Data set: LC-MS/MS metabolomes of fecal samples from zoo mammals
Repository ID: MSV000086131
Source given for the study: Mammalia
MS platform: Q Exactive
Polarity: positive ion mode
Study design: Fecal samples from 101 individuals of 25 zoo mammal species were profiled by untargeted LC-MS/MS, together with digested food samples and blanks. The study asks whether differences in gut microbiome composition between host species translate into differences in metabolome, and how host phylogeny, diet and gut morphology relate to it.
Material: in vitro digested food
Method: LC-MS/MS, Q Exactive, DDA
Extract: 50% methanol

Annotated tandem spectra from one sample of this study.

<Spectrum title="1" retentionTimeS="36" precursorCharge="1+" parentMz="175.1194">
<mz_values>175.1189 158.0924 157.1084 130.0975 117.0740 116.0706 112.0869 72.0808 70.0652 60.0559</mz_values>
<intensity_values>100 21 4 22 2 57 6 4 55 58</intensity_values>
<ann>"C6H15N4O2+ precursor" "C6H12N3O2+" "C6H13N4O+" "C5H12N3O+" "" "C5H10NO2+ (*CCCC(N)C(=O)O)" "C5H10N3+" "C4H10N+" "C4H8N+" ""</ann>
</Spectrum>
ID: [M+H]+, C6H14N4O2, N=C(N)NCCCC(N)C(=O)O, Arginine [level 2]

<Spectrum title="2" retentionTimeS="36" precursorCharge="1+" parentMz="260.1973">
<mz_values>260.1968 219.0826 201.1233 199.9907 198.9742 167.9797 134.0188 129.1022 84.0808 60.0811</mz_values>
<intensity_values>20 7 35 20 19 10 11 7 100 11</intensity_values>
<ann>"C12H26N3O3+ precursor" "" "C9H17N2O3+" "" "" "" "" "C6H13N2O+" "C5H10N+" "C3H10N+"</ann>
</Spectrum>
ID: The ion is C12H26N3O3+. Class: Carboxylic acids and derivatives.
Structure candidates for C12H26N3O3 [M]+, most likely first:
CC(NC(=O)C(N)CCCC[N+](C)(C)C)C(=O)O (in silico) (0.05)
C[N+](C)(C)CCC(=O)NCCCCC(N)C(=O)O (in silico) (0.03)
C[N+](C)(C)CCC(=O)NC(CCCCN)C(=O)O (in silico) (0.03)
none of these (0.89)

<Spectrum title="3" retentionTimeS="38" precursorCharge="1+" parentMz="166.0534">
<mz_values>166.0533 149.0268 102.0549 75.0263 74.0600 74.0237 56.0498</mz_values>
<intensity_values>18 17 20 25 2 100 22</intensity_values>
<ann>"C5H12NO3S+ precursor" "C5H9O3S+" "C4H8NO2+ (*CCC(N)C(=O)O)" "" "C3H8NO+" "C2H4NO2+" "C3H6N+"</ann>
</Spectrum>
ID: Methionine sulfoxide, C5H11NO3S, [M+H]+, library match (level 2). SMILES CS(=O)CCC(N)C(=O)O. (Organic acids and derivatives / Carboxylic acids and derivatives)

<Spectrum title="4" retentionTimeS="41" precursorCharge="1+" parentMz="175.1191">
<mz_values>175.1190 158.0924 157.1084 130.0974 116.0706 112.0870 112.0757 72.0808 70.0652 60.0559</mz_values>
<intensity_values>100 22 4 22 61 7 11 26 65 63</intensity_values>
<ann>"C6H15N4O2+ precursor" "C6H12N3O2+" "C6H13N4O+" "C5H12N3O+" "C5H10NO2+ (*CCCC(N)C(=O)O)" "C5H10N3+" "" "C4H10N+" "C4H8N+" ""</ann>
</Spectrum>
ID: C6H14N4O2, seen as [M+H]+. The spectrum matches Arginine, N=C(N)NCCCC(N)C(=O)O (MSI level 2). Isomers are not excluded.

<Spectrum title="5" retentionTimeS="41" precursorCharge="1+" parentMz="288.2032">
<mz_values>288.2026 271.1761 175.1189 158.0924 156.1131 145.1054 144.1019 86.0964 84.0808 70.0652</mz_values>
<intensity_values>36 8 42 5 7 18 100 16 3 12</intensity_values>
<ann>"C12H26N5O3+ precursor" "C12H23N4O3+" "C6H15N4O2+" "C6H12N3O2+" "C7H14N3O+" "" "C7H14NO2+" "C5H12N+" "" "C4H8N+"</ann>
</Spectrum>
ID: Likely formula C12H25N5O3 ([M+H]+, ion C12H26N5O3+). Class: Carboxylic acids and derivatives.
Structure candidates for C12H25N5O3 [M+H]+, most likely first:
isoleucylarginine, CCC(C)C(N)C(=O)NC(CCCN=C(N)N)C(=O)O (0.30)
LR dipeptide, CC(C)CC(N)C(=O)NC(CCCN=C(N)N)C(=O)O (0.26)
none of these (0.44)
